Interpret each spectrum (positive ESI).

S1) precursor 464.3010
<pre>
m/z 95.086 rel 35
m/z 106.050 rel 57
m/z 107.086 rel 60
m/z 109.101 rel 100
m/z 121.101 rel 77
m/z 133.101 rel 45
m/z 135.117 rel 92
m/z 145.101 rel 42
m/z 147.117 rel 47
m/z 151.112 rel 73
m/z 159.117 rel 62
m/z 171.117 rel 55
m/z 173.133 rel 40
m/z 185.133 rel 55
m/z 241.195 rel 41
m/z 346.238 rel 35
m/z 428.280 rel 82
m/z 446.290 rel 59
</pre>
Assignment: Ion formula C26H42NO6+; adduct and structure open. Confidence 1.00. Retention 9.4 min.
Annotated peaks: 446.290 C26H40NO5+ (H2O lost) | 428.280 C26H38NO4+ (2 H2O lost) | 346.238 C21H32NO3+ (C5H10O3 lost) | 241.195 C18H25+ | 185.133 C14H17+ | 173.133 C13H17+ | 171.117 C13H15+ | 159.117 C12H15+ | 151.112 C10H15O+ | 147.117 C11H15+ | 135.117 C10H15+ | 109.101 C8H13+ | 107.086 C8H11+ | 106.050 C3H8NO3+ | 95.086 C7H11+

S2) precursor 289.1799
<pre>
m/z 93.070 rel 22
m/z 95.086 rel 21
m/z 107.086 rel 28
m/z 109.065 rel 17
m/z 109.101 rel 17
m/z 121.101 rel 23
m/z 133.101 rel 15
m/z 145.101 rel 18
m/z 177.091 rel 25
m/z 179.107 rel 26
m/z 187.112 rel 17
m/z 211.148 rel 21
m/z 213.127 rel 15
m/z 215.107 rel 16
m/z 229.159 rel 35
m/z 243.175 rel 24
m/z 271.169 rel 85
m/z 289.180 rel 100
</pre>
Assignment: Ion formula C18H25O3+; adduct and structure open. Confidence 0.99. Retention 9.0 min.
Annotated peaks: 289.180 precursor | 271.169 C18H23O2+ (H2O lost) | 243.175 C17H23O+ (CH2O2 lost) | 229.159 C16H21O+ (C2H4O2 lost) | 215.107 C14H15O2+ (C4H10O lost) | 213.127 C15H17O+ (C3H8O2 lost) | 211.148 C16H19+ (C2H6O3 lost) | 187.112 C13H15O+ (C5H10O2 lost) | 179.107 C11H15O2+ (C7H10O lost) | 177.091 C11H13O2+ (C7H12O lost) | 109.101 C8H13+ (C10H12O3 lost) | 109.065 C7H9O+ (C11H16O2 lost) | 107.086 C8H11+ (C10H14O3 lost) | 95.086 C7H11+ (C11H14O3 lost) | 93.070 C7H9+ (C11H16O3 lost)

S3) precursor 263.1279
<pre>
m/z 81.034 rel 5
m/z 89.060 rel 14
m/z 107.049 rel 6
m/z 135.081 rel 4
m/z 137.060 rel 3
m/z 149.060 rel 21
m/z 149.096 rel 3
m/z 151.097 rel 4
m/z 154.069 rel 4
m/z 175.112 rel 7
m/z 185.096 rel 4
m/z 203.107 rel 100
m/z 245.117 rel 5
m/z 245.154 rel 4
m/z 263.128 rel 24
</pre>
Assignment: Ion formula C15H19O4+; adduct and structure open. Confidence 1.00. Retention 9.4 min.
Annotated peaks: 263.128 precursor | 245.117 C15H17O3+ (H2O lost) | 203.107 C13H15O2+ (C2H4O2 lost) | 175.112 C12H15O+ (C3H4O3 lost) | 149.060 C9H9O2+ (C6H10O2 lost) | 135.081 C9H11O+ (C6H8O3 lost) | 107.049 C7H7O+ (C8H12O3 lost) | 81.034 C5H5O+ (C10H14O3 lost)

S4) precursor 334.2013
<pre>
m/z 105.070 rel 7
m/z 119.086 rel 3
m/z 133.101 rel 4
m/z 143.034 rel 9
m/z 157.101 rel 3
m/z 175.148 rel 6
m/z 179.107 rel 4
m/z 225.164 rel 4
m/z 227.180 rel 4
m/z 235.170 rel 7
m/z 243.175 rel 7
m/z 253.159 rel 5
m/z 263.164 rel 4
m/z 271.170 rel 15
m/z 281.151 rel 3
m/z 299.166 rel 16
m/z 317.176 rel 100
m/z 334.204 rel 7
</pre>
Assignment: Ion C19H28NO4+, likely [M+NH4]+ of C19H24O4; structure open. Confidence 0.98. Retention 9.4 min.
Annotated peaks: 334.204 precursor | 317.176 C19H25O4+ (NH3 lost) | 271.170 C18H23O2+ (CH5NO2 lost) | 263.164 C16H23O3+ (C3H5NO lost) | 253.159 C18H21O+ (CH7NO3 lost) | 243.175 C17H23O+ (C2H5NO3 lost) | 235.170 C15H23O2+ (C4H5NO2 lost) | 179.107 C11H15O2+ (C8H13NO2 lost) | 175.148 C13H19+ (C6H9NO4 lost) | 143.034 C6H7O4+ (C13H21N lost) | 105.070 C8H9+

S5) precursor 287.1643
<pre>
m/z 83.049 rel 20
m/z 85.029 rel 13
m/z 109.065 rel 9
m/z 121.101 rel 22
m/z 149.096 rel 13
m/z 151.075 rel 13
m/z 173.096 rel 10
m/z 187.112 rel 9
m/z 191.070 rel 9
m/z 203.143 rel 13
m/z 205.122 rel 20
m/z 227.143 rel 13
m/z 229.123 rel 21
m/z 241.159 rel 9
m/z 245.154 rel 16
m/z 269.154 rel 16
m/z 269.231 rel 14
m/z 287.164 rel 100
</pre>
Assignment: Ion formula C18H23O3+; adduct and structure open. Confidence 0.99. Retention 9.2 min.
Annotated peaks: 287.164 precursor | 269.154 C18H21O2+ (H2O lost) | 245.154 C16H21O2+ (C2H2O lost) | 241.159 C17H21O+ (CH2O2 lost) | 229.123 C15H17O2+ (C3H6O lost) | 227.143 C16H19O+ (C2H4O2 lost) | 205.122 C13H17O2+ (C5H6O lost) | 203.143 C14H19O+ (C4H4O2 lost) | 191.070 C11H11O3+ (C7H12 lost) | 187.112 C13H15O+ (C5H8O2 lost) | 173.096 C12H13O+ (C6H10O2 lost) | 151.075 C9H11O2+ (C9H12O lost) | 149.096 C10H13O+ (C8H10O2 lost) | 109.065 C7H9O+ (C11H14O2 lost) | 85.029 C4H5O2+ | 83.049 C5H7O+

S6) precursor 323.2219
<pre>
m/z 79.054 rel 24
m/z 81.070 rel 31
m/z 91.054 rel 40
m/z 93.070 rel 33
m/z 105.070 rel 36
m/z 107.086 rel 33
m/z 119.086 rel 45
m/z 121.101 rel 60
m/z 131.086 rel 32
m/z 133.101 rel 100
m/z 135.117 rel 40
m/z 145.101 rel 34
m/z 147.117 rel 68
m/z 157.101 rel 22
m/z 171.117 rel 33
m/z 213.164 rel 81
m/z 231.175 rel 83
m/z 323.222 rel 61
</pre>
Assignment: Ion formula C19H31O4+; adduct and structure open. Confidence 1.00. Retention 9.0 min.
Annotated peaks: 323.222 precursor | 231.175 C16H23O+ (C3H8O3 lost) | 213.164 C16H21+ (C3H10O4 lost) | 171.117 C13H15+ (C6H16O4 lost) | 157.101 C12H13+ (C7H18O4 lost) | 147.117 C11H15+ (C8H16O4 lost) | 135.117 C10H15+ (C9H16O4 lost) | 131.086 C10H11+ (C9H20O4 lost) | 119.086 C9H11+ | 107.086 C8H11+ | 105.070 C8H9+ | 93.070 C7H9+ | 91.054 C7H7+ | 81.070 C6H9+ | 79.054 C6H7+

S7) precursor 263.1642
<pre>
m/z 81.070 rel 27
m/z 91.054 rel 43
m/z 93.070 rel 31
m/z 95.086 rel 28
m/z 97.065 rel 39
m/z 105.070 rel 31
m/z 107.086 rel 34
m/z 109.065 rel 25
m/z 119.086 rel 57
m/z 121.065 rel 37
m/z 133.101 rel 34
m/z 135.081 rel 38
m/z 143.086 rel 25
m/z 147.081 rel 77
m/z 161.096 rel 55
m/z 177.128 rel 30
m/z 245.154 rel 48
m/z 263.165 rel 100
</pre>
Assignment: Ion formula C16H23O3+; adduct and structure open. Confidence 1.00. Retention 9.2 min.
Annotated peaks: 263.165 precursor | 245.154 C16H21O2+ (H2O lost) | 177.128 C12H17O+ (C4H6O2 lost) | 161.096 C11H13O+ (C5H10O2 lost) | 147.081 C10H11O+ (C6H12O2 lost) | 143.086 C11H11+ (C5H12O3 lost) | 135.081 C9H11O+ (C7H12O2 lost) | 121.065 C8H9O+ (C8H14O2 lost) | 119.086 C9H11+ (C7H12O3 lost) | 109.065 C7H9O+ (C9H14O2 lost) | 107.086 C8H11+ (C8H12O3 lost) | 105.070 C8H9+ (C8H14O3 lost) | 97.065 C6H9O+ (C10H14O2 lost) | 95.086 C7H11+ (C9H12O3 lost) | 93.070 C7H9+ (C9H14O3 lost) | 91.054 C7H7+ (C9H16O3 lost) | 81.070 C6H9+ (C10H14O3 lost)

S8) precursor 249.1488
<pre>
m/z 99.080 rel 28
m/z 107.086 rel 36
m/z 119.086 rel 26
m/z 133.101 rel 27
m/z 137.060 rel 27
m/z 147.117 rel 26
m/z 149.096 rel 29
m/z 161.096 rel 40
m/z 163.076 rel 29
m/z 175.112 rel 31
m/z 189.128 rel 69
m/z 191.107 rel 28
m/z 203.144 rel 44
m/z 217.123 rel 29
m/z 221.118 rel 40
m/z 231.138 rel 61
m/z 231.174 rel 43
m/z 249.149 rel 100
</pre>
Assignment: Ion formula C15H21O3+; adduct and structure open. Confidence 1.00. Retention 9.1 min.
Annotated peaks: 249.149 precursor | 231.138 C15H19O2+ (H2O lost) | 221.118 C13H17O3+ (C2H4 lost) | 217.123 C14H17O2+ (CH4O lost) | 203.144 C14H19O+ (CH2O2 lost) | 191.107 C12H15O2+ (C3H6O lost) | 189.128 C13H17O+ (C2H4O2 lost) | 175.112 C12H15O+ (C3H6O2 lost) | 163.076 C10H11O2+ (C5H10O lost) | 161.096 C11H13O+ (C4H8O2 lost) | 149.096 C10H13O+ (C5H8O2 lost) | 147.117 C11H15+ (C4H6O3 lost) | 137.060 C8H9O2+ (C7H12O lost) | 119.086 C9H11+ (C6H10O3 lost) | 107.086 C8H11+ (C7H10O3 lost) | 99.080 C6H11O+ (C9H10O2 lost)

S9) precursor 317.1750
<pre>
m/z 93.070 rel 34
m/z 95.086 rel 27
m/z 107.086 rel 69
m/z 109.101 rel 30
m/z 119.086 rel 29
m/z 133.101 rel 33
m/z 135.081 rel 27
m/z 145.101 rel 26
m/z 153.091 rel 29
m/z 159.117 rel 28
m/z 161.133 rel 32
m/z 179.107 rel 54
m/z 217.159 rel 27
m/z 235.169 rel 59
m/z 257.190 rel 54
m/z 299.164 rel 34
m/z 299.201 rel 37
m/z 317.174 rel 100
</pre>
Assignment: Ion formula C19H25O4+; adduct and structure open. Confidence 1.00. Retention 9.4 min.
Annotated peaks: 317.174 precursor | 299.164 C19H23O3+ (H2O lost) | 235.169 C15H23O2+ (C4H2O2 lost) | 217.159 C15H21O+ (C4H4O3 lost) | 179.107 C11H15O2+ (C8H10O2 lost) | 161.133 C12H17+ (C7H8O4 lost) | 159.117 C12H15+ (C7H10O4 lost) | 153.091 C9H13O2+ (C10H12O2 lost) | 135.081 C9H11O+ (C10H14O3 lost) | 119.086 C9H11+ (C10H14O4 lost) | 109.101 C8H13+ | 107.086 C8H11+ | 95.086 C7H11+ | 93.070 C7H9+

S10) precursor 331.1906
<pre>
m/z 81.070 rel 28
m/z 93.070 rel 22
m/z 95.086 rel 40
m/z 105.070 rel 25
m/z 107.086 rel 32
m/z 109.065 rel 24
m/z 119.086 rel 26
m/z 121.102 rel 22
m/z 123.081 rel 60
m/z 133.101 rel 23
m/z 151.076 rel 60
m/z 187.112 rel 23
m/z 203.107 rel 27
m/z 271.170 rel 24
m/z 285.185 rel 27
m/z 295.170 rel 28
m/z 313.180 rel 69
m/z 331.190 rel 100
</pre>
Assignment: Ion formula C20H27O4+; adduct and structure open. Confidence 1.00. Retention 9.1 min.
Annotated peaks: 331.190 precursor | 313.180 C20H25O3+ (H2O lost) | 295.170 C20H23O2+ (2 H2O lost) | 285.185 C19H25O2+ (CH2O2 lost) | 271.170 C18H23O2+ (C2H4O2 lost) | 203.107 C13H15O2+ (C7H12O2 lost) | 187.112 C13H15O+ (C7H12O3 lost) | 151.076 C9H11O2+ (C11H16O2 lost) | 123.081 C8H11O+ | 119.086 C9H11+ | 109.065 C7H9O+ | 107.086 C8H11+ | 105.070 C8H9+ | 95.086 C7H11+ | 93.070 C7H9+ | 81.070 C6H9+

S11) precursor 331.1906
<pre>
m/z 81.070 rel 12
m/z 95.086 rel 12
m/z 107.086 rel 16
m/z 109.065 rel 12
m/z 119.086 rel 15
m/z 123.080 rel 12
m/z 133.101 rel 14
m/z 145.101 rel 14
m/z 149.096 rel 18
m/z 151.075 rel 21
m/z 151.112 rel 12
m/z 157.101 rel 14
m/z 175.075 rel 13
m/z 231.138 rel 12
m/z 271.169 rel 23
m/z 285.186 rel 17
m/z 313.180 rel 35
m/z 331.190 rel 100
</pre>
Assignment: Ion formula C20H27O4+; adduct and structure open. Confidence 1.00. Retention 9.5 min.
Annotated peaks: 331.190 precursor | 313.180 C20H25O3+ (H2O lost) | 285.186 C19H25O2+ (CH2O2 lost) | 271.169 C18H23O2+ (C2H4O2 lost) | 231.138 C15H19O2+ (C5H8O2 lost) | 175.075 C11H11O2+ (C9H16O2 lost) | 157.101 C12H13+ (C8H14O4 lost) | 151.112 C10H15O+ (C10H12O3 lost) | 151.075 C9H11O2+ (C11H16O2 lost) | 149.096 C10H13O+ (C10H14O3 lost) | 123.080 C8H11O+ | 119.086 C9H11+ | 109.065 C7H9O+ | 107.086 C8H11+ | 95.086 C7H11+ | 81.070 C6H9+

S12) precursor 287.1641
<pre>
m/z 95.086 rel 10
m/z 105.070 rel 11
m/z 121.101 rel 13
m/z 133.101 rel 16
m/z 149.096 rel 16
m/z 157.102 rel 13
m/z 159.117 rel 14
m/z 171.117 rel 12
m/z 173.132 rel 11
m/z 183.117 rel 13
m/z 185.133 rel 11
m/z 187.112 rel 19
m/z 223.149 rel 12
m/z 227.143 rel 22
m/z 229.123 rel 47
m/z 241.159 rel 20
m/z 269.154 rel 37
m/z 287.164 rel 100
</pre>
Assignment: Ion formula C18H23O3+; adduct and structure open. Confidence 1.00. Retention 9.4 min.
Annotated peaks: 287.164 precursor | 269.154 C18H21O2+ (H2O lost) | 241.159 C17H21O+ (CH2O2 lost) | 229.123 C15H17O2+ (C3H6O lost) | 227.143 C16H19O+ (C2H4O2 lost) | 223.149 C17H19+ (CH2O2 + H2O lost) | 187.112 C13H15O+ (C5H8O2 lost) | 185.133 C14H17+ (C4H6O3 lost) | 183.117 C14H15+ (C4H8O3 lost) | 173.132 C13H17+ (C5H6O3 lost) | 171.117 C13H15+ (C5H8O3 lost) | 159.117 C12H15+ (C6H8O3 lost) | 157.102 C12H13+ (C6H10O3 lost) | 149.096 C10H13O+ (C8H10O2 lost) | 105.070 C8H9+ (C10H14O3 lost) | 95.086 C7H11+ (C11H12O3 lost)

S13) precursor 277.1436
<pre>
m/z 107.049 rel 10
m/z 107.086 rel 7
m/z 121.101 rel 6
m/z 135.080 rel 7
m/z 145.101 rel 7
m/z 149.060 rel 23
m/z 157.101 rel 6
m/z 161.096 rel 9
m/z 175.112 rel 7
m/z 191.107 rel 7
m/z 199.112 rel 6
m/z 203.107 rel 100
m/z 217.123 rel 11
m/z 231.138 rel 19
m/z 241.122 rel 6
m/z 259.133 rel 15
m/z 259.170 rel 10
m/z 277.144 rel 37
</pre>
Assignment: Ion formula C16H21O4+; adduct and structure open. Confidence 1.00. Retention 9.0 min.
Annotated peaks: 277.144 precursor | 259.133 C16H19O3+ (H2O lost) | 241.122 C16H17O2+ (2 H2O lost) | 231.138 C15H19O2+ (CH2O2 lost) | 217.123 C14H17O2+ (C2H4O2 lost) | 203.107 C13H15O2+ (C3H6O2 lost) | 199.112 C14H15O+ (C2H6O3 lost) | 191.107 C12H15O2+ (C4H6O2 lost) | 175.112 C12H15O+ (C4H6O3 lost) | 161.096 C11H13O+ (C5H8O3 lost) | 157.101 C12H13+ (C4H8O4 lost) | 149.060 C9H9O2+ (C7H12O2 lost) | 135.080 C9H11O+ (C7H10O3 lost) | 107.086 C8H11+ (C8H10O4 lost) | 107.049 C7H7O+ (C9H14O3 lost)

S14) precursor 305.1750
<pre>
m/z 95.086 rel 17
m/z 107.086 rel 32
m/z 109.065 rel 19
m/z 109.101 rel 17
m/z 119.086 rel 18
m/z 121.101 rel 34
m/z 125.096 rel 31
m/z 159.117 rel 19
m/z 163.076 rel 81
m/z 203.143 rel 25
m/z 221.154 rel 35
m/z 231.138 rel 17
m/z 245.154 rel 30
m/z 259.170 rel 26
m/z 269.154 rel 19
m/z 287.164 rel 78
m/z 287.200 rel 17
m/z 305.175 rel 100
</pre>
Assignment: Ion formula C18H25O4+; adduct and structure open. Confidence 1.00. Retention 9.1 min.
Annotated peaks: 305.175 precursor | 287.164 C18H23O3+ (H2O lost) | 269.154 C18H21O2+ (2 H2O lost) | 259.170 C17H23O2+ (CH2O2 lost) | 245.154 C16H21O2+ (C2H4O2 lost) | 231.138 C15H19O2+ (C3H6O2 lost) | 221.154 C14H21O2+ (C4H4O2 lost) | 203.143 C14H19O+ (C4H6O3 lost) | 163.076 C10H11O2+ (C8H14O2 lost) | 159.117 C12H15+ (C6H10O4 lost) | 125.096 C8H13O+ (C10H12O3 lost) | 119.086 C9H11+ (C9H14O4 lost) | 109.101 C8H13+ (C10H12O4 lost) | 109.065 C7H9O+ (C11H16O3 lost) | 107.086 C8H11+ (C10H14O4 lost) | 95.086 C7H11+

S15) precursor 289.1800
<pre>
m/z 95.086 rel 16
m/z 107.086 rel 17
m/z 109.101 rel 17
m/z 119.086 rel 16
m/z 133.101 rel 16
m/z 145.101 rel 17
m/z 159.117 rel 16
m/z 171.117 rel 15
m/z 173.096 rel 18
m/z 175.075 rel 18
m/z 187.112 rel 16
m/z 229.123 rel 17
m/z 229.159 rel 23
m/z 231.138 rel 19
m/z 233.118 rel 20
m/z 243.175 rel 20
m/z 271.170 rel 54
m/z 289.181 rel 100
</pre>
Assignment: Ion formula C18H25O3+; adduct and structure open. Confidence 1.00. Retention 9.5 min.
Annotated peaks: 289.181 precursor | 271.170 C18H23O2+ (H2O lost) | 243.175 C17H23O+ (CH2O2 lost) | 233.118 C14H17O3+ (C4H8 lost) | 231.138 C15H19O2+ (C3H6O lost) | 229.159 C16H21O+ (C2H4O2 lost) | 229.123 C15H17O2+ (C3H8O lost) | 187.112 C13H15O+ (C5H10O2 lost) | 175.075 C11H11O2+ (C7H14O lost) | 173.096 C12H13O+ (C6H12O2 lost) | 171.117 C13H15+ (C5H10O3 lost) | 159.117 C12H15+ (C6H10O3 lost) | 119.086 C9H11+ (C9H14O3 lost) | 109.101 C8H13+ (C10H12O3 lost) | 107.086 C8H11+ (C10H14O3 lost) | 95.086 C7H11+ (C11H14O3 lost)

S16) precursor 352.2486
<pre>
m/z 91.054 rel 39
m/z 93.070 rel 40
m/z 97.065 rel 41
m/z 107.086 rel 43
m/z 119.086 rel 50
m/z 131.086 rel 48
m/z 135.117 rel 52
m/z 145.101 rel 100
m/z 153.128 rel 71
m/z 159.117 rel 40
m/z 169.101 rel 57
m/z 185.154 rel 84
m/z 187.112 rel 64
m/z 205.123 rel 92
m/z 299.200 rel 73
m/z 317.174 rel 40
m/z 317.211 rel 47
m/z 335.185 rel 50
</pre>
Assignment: Ion C20H34NO4+, likely [M+NH4]+ of C20H30O4; structure open. Confidence 0.97. Retention 9.3 min.
Annotated peaks: 317.211 C20H29O3+ (H2O + NH3 lost) | 299.200 C20H27O2+ (2 H2O + NH3 lost) | 205.123 C13H17O2+ (C7H17NO2 lost) | 187.112 C13H15O+ (C7H19NO3 lost) | 185.154 C11H21O2+ (C9H13NO2 lost) | 169.101 C13H13+ (C7H21NO4 lost) | 159.117 C12H15+ (C8H19NO4 lost) | 153.128 C10H17O+ (C10H17NO3 lost) | 135.117 C10H15+ | 131.086 C10H11+ | 119.086 C9H11+ | 107.086 C8H11+ | 97.065 C6H9O+ | 93.070 C7H9+ | 91.054 C7H7+

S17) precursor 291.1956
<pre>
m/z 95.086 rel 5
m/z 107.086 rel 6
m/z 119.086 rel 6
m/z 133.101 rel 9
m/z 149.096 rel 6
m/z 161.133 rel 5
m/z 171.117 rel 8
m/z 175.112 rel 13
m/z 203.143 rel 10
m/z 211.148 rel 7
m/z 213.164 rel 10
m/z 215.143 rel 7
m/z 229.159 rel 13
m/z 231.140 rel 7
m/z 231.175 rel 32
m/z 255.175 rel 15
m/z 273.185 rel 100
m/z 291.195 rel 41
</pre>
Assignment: Ion C18H27O3+, likely [M+H]+ of C18H26O3; structure open. Confidence 0.97. Retention 9.0 min.
Annotated peaks: 291.195 precursor | 273.185 C18H25O2+ (H2O lost) | 255.175 C18H23O+ (2 H2O lost) | 231.175 C16H23O+ (C2H4O2 lost) | 229.159 C16H21O+ (C2H6O2 lost) | 215.143 C15H19O+ (C3H8O2 lost) | 213.164 C16H21+ (C2H6O3 lost) | 211.148 C16H19+ (C2H8O3 lost) | 203.143 C14H19O+ (C4H8O2 lost) | 175.112 C12H15O+ (C6H12O2 lost) | 171.117 C13H15+ (C5H12O3 lost) | 161.133 C12H17+ (C6H10O3 lost) | 149.096 C10H13O+ (C8H14O2 lost) | 119.086 C9H11+ (C9H16O3 lost) | 107.086 C8H11+ (C10H16O3 lost) | 95.086 C7H11+ (C11H16O3 lost)

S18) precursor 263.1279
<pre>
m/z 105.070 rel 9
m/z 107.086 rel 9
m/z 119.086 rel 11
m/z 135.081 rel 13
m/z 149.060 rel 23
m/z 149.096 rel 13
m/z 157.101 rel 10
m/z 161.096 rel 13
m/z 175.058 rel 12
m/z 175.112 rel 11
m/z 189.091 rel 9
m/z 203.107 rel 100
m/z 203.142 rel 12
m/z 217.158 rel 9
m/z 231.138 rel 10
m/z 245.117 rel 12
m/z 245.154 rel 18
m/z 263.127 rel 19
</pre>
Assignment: Ion formula C15H19O4+; adduct and structure open. Confidence 1.00. Retention 9.5 min.
Annotated peaks: 263.127 precursor | 245.117 C15H17O3+ (H2O lost) | 203.107 C13H15O2+ (C2H4O2 lost) | 189.091 C12H13O2+ (C3H6O2 lost) | 175.112 C12H15O+ (C3H4O3 lost) | 161.096 C11H13O+ (C4H6O3 lost) | 157.101 C12H13+ (C3H6O4 lost) | 149.096 C10H13O+ (C5H6O3 lost) | 149.060 C9H9O2+ (C6H10O2 lost) | 135.081 C9H11O+ (C6H8O3 lost) | 119.086 C9H11+ (C6H8O4 lost) | 107.086 C8H11+ (C7H8O4 lost) | 105.070 C8H9+ (C7H10O4 lost)

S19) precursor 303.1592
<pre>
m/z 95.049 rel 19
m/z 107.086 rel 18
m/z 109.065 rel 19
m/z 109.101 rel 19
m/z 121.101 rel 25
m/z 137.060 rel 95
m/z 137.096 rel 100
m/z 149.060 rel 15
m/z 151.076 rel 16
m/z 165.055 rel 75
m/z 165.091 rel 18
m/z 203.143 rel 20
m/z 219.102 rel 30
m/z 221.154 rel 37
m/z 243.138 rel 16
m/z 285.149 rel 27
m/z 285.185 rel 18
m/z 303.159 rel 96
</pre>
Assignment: Ion formula C18H23O4+; adduct and structure open. Confidence 0.99. Retention 9.1 min.
Annotated peaks: 303.159 precursor | 285.149 C18H21O3+ (H2O lost) | 243.138 C16H19O2+ (C2H4O2 lost) | 221.154 C14H21O2+ (C4H2O2 lost) | 219.102 C13H15O3+ (C5H8O lost) | 203.143 C14H19O+ (C4H4O3 lost) | 165.091 C10H13O2+ (C8H10O2 lost) | 165.055 C9H9O3+ (C9H14O lost) | 151.076 C9H11O2+ (C9H12O2 lost) | 149.060 C9H9O2+ (C9H14O2 lost) | 137.096 C9H13O+ (C9H10O3 lost) | 137.060 C8H9O2+ (C10H14O2 lost) | 109.101 C8H13+ (C10H10O4 lost) | 109.065 C7H9O+ (C11H14O3 lost) | 107.086 C8H11+ (C10H12O4 lost) | 95.049 C6H7O+

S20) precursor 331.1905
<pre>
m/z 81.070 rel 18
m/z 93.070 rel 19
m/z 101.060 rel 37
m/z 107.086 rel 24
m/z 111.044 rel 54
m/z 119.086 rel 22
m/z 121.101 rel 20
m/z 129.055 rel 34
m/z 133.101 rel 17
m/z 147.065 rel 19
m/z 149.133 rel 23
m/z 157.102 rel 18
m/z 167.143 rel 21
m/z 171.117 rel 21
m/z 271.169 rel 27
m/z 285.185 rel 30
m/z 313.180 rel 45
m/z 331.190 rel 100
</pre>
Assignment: Ion formula C20H27O4+; adduct and structure open. Confidence 0.99. Retention 9.0 min.
Annotated peaks: 331.190 precursor | 313.180 C20H25O3+ (H2O lost) | 285.185 C19H25O2+ (CH2O2 lost) | 271.169 C18H23O2+ (C2H4O2 lost) | 171.117 C13H15+ (C7H12O4 lost) | 167.143 C11H19O+ (C9H8O3 lost) | 157.102 C12H13+ (C8H14O4 lost) | 149.133 C11H17+ (C9H10O4 lost) | 147.065 C6H11O4+ (C14H16 lost) | 129.055 C6H9O3+ | 119.086 C9H11+ | 111.044 C6H7O2+ | 107.086 C8H11+ | 101.060 C5H9O2+ | 93.070 C7H9+ | 81.070 C6H9+

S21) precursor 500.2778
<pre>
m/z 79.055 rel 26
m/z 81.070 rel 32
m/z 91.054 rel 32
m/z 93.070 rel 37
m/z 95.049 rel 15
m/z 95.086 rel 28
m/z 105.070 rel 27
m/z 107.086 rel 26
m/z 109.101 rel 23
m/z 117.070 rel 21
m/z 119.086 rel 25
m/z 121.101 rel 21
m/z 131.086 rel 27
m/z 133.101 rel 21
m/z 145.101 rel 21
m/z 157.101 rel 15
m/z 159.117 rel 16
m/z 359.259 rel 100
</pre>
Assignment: Lipid: LPE 20:5 (C25H42NO7P, [M+H]+). The chain is known only by its carbons and double bonds. Retention 9.5 min.
Annotated peaks: 359.259 C23H35O3+ (C2H8NO4P lost) | 159.117 C12H15+ | 157.101 C12H13+ | 131.086 C10H11+ | 119.086 C9H11+ | 117.070 C9H9+ | 109.101 C8H13+ | 107.086 C8H11+ | 105.070 C8H9+ | 95.086 C7H11+ | 95.049 C6H7O+ | 93.070 C7H9+ | 91.054 C7H7+ | 81.070 C6H9+ | 79.055 C6H7+

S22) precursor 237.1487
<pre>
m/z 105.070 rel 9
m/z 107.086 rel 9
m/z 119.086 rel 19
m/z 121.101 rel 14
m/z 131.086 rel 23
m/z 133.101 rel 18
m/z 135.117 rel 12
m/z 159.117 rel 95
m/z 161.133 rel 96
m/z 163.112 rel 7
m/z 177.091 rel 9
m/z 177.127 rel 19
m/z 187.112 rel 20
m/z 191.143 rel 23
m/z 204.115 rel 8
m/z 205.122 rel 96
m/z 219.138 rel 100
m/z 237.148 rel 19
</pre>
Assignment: Ion C14H21O3+, likely [M+H]+ of C14H20O3; structure open. Confidence 0.90. Retention 9.4 min.
Annotated peaks: 237.148 precursor | 219.138 C14H19O2+ (H2O lost) | 205.122 C13H17O2+ (CH4O lost) | 191.143 C13H19O+ (CH2O2 lost) | 187.112 C13H15O+ (CH6O2 lost) | 177.127 C12H17O+ (C2H4O2 lost) | 177.091 C11H13O2+ (C3H8O lost) | 163.112 C11H15O+ (C3H6O2 lost) | 161.133 C12H17+ (C2H4O3 lost) | 159.117 C12H15+ (C2H6O3 lost) | 135.117 C10H15+ (C4H6O3 lost) | 131.086 C10H11+ (C4H10O3 lost) | 119.086 C9H11+ (C5H10O3 lost) | 107.086 C8H11+ (C6H10O3 lost) | 105.070 C8H9+ (C6H12O3 lost)

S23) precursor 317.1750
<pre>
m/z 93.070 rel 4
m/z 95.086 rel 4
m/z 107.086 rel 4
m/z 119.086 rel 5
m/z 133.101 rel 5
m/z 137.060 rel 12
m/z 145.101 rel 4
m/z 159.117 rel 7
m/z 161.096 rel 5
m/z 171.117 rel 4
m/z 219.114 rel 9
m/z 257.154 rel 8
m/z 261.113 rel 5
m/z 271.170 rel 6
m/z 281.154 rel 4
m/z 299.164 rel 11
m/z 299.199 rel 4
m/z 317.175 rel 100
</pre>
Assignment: Ion formula C19H25O4+; adduct and structure open. Confidence 1.00. Retention 9.0 min.
Annotated peaks: 317.175 precursor | 299.164 C19H23O3+ (H2O lost) | 281.154 C19H21O2+ (2 H2O lost) | 271.170 C18H23O2+ (CH2O2 lost) | 261.113 C15H17O4+ (C4H8 lost) | 257.154 C17H21O2+ (C2H4O2 lost) | 171.117 C13H15+ (C6H10O4 lost) | 161.096 C11H13O+ (C8H12O3 lost) | 159.117 C12H15+ (C7H10O4 lost) | 137.060 C8H9O2+ (C11H16O2 lost) | 119.086 C9H11+ (C10H14O4 lost) | 107.086 C8H11+ | 95.086 C7H11+ | 93.070 C7H9+

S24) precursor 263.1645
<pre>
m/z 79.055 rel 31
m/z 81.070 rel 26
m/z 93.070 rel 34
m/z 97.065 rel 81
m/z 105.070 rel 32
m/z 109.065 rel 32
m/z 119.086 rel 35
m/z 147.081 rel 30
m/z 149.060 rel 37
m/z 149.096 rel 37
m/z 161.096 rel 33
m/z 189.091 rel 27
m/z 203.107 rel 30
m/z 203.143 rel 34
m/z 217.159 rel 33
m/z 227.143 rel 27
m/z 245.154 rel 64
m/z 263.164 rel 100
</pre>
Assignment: Ion formula C16H23O3+; adduct and structure open. Confidence 1.00. Retention 9.1 min.
Annotated peaks: 263.164 precursor | 245.154 C16H21O2+ (H2O lost) | 227.143 C16H19O+ (2 H2O lost) | 217.159 C15H21O+ (CH2O2 lost) | 203.143 C14H19O+ (C2H4O2 lost) | 203.107 C13H15O2+ (C3H8O lost) | 189.091 C12H13O2+ (C4H10O lost) | 161.096 C11H13O+ (C5H10O2 lost) | 149.096 C10H13O+ (C6H10O2 lost) | 149.060 C9H9O2+ (C7H14O lost) | 147.081 C10H11O+ (C6H12O2 lost) | 119.086 C9H11+ (C7H12O3 lost) | 109.065 C7H9O+ (C9H14O2 lost) | 105.070 C8H9+ (C8H14O3 lost) | 97.065 C6H9O+ (C10H14O2 lost) | 93.070 C7H9+ (C9H14O3 lost) | 81.070 C6H9+ (C10H14O3 lost) | 79.055 C6H7+ (C10H16O3 lost)

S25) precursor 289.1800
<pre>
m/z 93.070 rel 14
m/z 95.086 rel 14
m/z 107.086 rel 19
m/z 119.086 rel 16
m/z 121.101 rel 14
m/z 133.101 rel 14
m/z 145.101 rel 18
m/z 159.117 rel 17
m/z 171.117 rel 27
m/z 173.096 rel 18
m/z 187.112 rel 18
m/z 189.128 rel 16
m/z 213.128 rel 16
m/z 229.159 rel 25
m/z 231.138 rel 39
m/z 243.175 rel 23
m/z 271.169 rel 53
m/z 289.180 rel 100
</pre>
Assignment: Ion formula C18H25O3+; adduct and structure open. Confidence 1.00. Retention 9.3 min.
Annotated peaks: 289.180 precursor | 271.169 C18H23O2+ (H2O lost) | 243.175 C17H23O+ (CH2O2 lost) | 231.138 C15H19O2+ (C3H6O lost) | 229.159 C16H21O+ (C2H4O2 lost) | 213.128 C15H17O+ (C3H8O2 lost) | 189.128 C13H17O+ (C5H8O2 lost) | 187.112 C13H15O+ (C5H10O2 lost) | 173.096 C12H13O+ (C6H12O2 lost) | 171.117 C13H15+ (C5H10O3 lost) | 159.117 C12H15+ (C6H10O3 lost) | 119.086 C9H11+ (C9H14O3 lost) | 107.086 C8H11+ (C10H14O3 lost) | 95.086 C7H11+ (C11H14O3 lost) | 93.070 C7H9+ (C11H16O3 lost)

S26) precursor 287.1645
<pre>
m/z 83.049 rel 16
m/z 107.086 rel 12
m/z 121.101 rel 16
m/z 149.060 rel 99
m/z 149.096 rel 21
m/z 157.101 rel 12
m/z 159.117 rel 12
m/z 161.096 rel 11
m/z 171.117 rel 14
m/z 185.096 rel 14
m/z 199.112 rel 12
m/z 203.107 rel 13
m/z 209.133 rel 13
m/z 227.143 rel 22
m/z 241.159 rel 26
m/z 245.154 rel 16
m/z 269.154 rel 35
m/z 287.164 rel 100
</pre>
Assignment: Ion formula C18H23O3+; adduct and structure open. Confidence 1.00. Retention 9.0 min.
Annotated peaks: 287.164 precursor | 269.154 C18H21O2+ (H2O lost) | 245.154 C16H21O2+ (C2H2O lost) | 241.159 C17H21O+ (CH2O2 lost) | 227.143 C16H19O+ (C2H4O2 lost) | 209.133 C16H17+ (C2H6O3 lost) | 203.107 C13H15O2+ (C5H8O lost) | 199.112 C14H15O+ (C4H8O2 lost) | 185.096 C13H13O+ (C5H10O2 lost) | 171.117 C13H15+ (C5H8O3 lost) | 161.096 C11H13O+ (C7H10O2 lost) | 159.117 C12H15+ (C6H8O3 lost) | 157.101 C12H13+ (C6H10O3 lost) | 149.096 C10H13O+ (C8H10O2 lost) | 149.060 C9H9O2+ (C9H14O lost) | 107.086 C8H11+ (C10H12O3 lost) | 83.049 C5H7O+

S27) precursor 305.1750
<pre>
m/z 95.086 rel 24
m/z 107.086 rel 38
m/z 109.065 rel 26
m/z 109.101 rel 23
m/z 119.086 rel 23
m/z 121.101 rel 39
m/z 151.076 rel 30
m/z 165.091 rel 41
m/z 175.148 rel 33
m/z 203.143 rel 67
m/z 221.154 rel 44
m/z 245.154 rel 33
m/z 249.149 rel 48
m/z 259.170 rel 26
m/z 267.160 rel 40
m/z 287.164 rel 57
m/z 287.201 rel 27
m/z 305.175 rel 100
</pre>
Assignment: Ion formula C18H25O4+; adduct and structure open. Confidence 1.00. Retention 9.3 min.
Annotated peaks: 305.175 precursor | 287.164 C18H23O3+ (H2O lost) | 267.160 C15H23O4+ (C3H2 lost) | 259.170 C17H23O2+ (CH2O2 lost) | 249.149 C15H21O3+ (C3H4O lost) | 245.154 C16H21O2+ (C2H4O2 lost) | 221.154 C14H21O2+ (C4H4O2 lost) | 203.143 C14H19O+ (C4H6O3 lost) | 175.148 C13H19+ (C5H6O4 lost) | 165.091 C10H13O2+ (C8H12O2 lost) | 151.076 C9H11O2+ (C9H14O2 lost) | 119.086 C9H11+ (C9H14O4 lost) | 109.101 C8H13+ (C10H12O4 lost) | 109.065 C7H9O+ (C11H16O3 lost) | 107.086 C8H11+ (C10H14O4 lost) | 95.086 C7H11+

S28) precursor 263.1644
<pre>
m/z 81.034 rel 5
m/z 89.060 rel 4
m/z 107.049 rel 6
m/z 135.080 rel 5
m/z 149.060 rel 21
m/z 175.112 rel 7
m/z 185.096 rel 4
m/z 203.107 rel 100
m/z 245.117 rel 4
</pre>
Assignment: Ion formula C16H23O3+; adduct and structure open. Confidence 1.00. Retention 9.4 min.
Annotated peaks: 203.107 C13H15O2+ (C3H8O lost) | 175.112 C12H15O+ (C4H8O2 lost) | 149.060 C9H9O2+ (C7H14O lost) | 135.080 C9H11O+ (C7H12O2 lost) | 107.049 C7H7O+ (C9H16O2 lost) | 81.034 C5H5O+ (C11H18O2 lost)

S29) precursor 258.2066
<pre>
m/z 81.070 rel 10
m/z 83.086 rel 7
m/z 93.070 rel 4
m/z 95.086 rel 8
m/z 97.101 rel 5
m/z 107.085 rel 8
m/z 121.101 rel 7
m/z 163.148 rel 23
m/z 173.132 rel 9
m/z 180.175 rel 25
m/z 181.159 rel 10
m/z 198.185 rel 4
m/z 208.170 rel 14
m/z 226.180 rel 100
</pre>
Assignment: Ion formula C14H28NO3+; adduct and structure open. Class: Fatty Acyls. Confidence 1.00. Retention 8.9 min.
Annotated peaks: 226.180 C13H24NO2+ (CH4O lost) | 208.170 C13H22NO+ (CH6O2 lost) | 198.185 C12H24NO+ (C2H4O2 lost) | 181.159 C12H21O+ (C2H7NO2 lost) | 180.175 C12H22N+ (C2H6O3 lost) | 173.132 C13H17+ (CH11NO3 lost) | 163.148 C12H19+ (C2H9NO3 lost) | 107.085 C8H11+ (C6H17NO3 lost) | 97.101 C7H13+ (C7H15NO3 lost) | 95.086 C7H11+ (C7H17NO3 lost) | 93.070 C7H9+ (C7H19NO3 lost) | 83.086 C6H11+ (C8H17NO3 lost) | 81.070 C6H9+ (C8H19NO3 lost)

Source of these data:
Source given for the study: Ocean Environmental Samples
MS platform: Q Exactive
Study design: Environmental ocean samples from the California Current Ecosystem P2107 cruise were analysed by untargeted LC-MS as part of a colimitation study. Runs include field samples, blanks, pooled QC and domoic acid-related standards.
This injection: method: Q Exactive
Project: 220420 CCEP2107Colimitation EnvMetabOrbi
